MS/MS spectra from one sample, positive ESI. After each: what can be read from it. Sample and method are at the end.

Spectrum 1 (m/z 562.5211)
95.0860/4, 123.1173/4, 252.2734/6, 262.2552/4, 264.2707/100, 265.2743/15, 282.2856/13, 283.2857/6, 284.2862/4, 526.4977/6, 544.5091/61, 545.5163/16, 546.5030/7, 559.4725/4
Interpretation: C36H68NO3+; most likely C36H67NO3 as [M+H]+. No structure assigned. RT 799 s.
Peak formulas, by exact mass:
  m/z 95.0860 C7H11+
  m/z 264.2707 C18H34N+
  m/z 526.4977 C36H64NO+ loss of 2 H2O
  m/z 544.5091 C36H66NO2+ loss of H2O
  m/z 545.5163 C36H67NO2+•

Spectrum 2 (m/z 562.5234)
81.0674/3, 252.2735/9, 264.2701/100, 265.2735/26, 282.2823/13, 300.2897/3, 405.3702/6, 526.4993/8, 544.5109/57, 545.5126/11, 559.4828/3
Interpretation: Fragments are those of a ceramide. Mass fits Cer 18:1;O2/18:2, C36H67NO3, as [M+H]+. RT 801 s.
Peak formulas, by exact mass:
  m/z 264.2701 C18H34N+
  m/z 405.3702 C27H49O2+
  m/z 526.4993 C36H64NO+ loss of 2 H2O
  m/z 544.5109 C36H66NO2+ loss of H2O

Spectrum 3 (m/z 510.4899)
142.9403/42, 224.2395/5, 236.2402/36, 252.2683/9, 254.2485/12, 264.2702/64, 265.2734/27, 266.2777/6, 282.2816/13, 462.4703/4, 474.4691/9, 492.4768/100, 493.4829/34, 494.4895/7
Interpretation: Level 3: Cer 18:1;O2/14:0 | C32H63NO3 | [M+H]+. RT 784 s.
Peak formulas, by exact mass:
  m/z 252.2683 C17H34N+
  m/z 254.2485 C16H32NO+
  m/z 264.2702 C18H34N+
  m/z 462.4703 C31H60NO+ loss of CH4O2
  m/z 474.4691 C32H60NO+ loss of 2 H2O
  m/z 492.4768 C32H62NO2+ loss of H2O

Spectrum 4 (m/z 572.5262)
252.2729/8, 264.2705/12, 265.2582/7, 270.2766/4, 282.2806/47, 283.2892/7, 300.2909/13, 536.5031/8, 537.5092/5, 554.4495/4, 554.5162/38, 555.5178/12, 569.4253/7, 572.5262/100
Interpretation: C34H70NO5+; most likely C34H69NO5 as [M+H]+. No structure assigned. RT 773 s.
Peak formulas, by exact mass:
  m/z 264.2705 C18H34N+
  m/z 282.2806 C18H36NO+
  m/z 300.2909 C18H38NO2+
  m/z 536.5031 C34H66NO3+ loss of 2 H2O
  m/z 554.5162 C34H68NO4+ loss of H2O
  m/z 572.5262 C34H70NO5+ (precursor)

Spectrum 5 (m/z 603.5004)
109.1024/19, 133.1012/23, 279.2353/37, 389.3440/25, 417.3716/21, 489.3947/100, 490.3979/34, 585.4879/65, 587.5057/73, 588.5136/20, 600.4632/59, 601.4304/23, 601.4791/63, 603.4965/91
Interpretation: Best ion formula, uncertain: C38H67O5+. RT 762 s.
Structure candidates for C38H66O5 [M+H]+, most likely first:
  1-(3-hexadecanoyl-2,4,6-trihydroxyphenyl)hexadecan-1-one, CCCCCCCCCCCCCCCC(=O)c1c(O)cc(O)c(C(=O)CCCCCCCCCCCCCCC)c1O: 12%
  none of these: 88%
Peak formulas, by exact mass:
  m/z 109.1024 C8H13+
  m/z 133.1012 C10H13+
  m/z 389.3440 C26H45O2+
  m/z 417.3716 C28H49O2+
  m/z 489.3947 C31H53O4+
  m/z 585.4879 C38H65O4+ loss of H2O
  m/z 603.4965 C38H67O5+ (precursor)

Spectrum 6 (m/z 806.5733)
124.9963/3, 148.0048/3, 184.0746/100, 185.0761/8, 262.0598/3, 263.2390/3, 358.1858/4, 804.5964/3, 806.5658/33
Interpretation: [M+H]+ of PC 38:6, C46H80NO8P (rule-based lipid annotation). RT 796 s.

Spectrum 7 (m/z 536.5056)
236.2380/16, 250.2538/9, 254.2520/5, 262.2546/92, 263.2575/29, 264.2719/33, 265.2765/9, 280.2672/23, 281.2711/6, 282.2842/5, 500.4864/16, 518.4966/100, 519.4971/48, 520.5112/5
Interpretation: C34H66NO3+; most likely C34H65NO3 as [M+H]+. No structure assigned. Likely class: Sphingolipids. RT 791 s.
Peak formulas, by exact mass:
  m/z 236.2380 C16H30N+
  m/z 250.2538 C17H32N+
  m/z 262.2546 C18H32N+
  m/z 500.4864 C34H62NO+ loss of 2 H2O
  m/z 518.4966 C34H64NO2+ loss of H2O

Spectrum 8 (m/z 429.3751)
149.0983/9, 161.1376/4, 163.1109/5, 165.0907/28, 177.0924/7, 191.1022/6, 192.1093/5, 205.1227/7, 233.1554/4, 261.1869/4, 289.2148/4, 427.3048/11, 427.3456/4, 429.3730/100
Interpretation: The ion is C29H49O2+. RT 765 s.
Peak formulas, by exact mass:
  m/z 163.1109 C11H15O+
  m/z 165.0907 C10H13O2+
  m/z 177.0924 C11H13O2+
  m/z 205.1227 C13H17O2+
  m/z 233.1554 C15H21O2+
  m/z 261.1869 C17H25O2+
  m/z 289.2148 C19H29O2+
  m/z 429.3730 C29H49O2+ (precursor)

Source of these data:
Source: Mus musculus
Instrument: maXis
Extract: ethanol-water (9:1)
Method: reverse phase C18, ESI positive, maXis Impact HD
Treatment: high-fat diet
Material: feces
Time: 11 months
Genotype: Iga knockout
Health: obese no IgA
Strain: C57Bl/6
Antibiotics: none
Dataset: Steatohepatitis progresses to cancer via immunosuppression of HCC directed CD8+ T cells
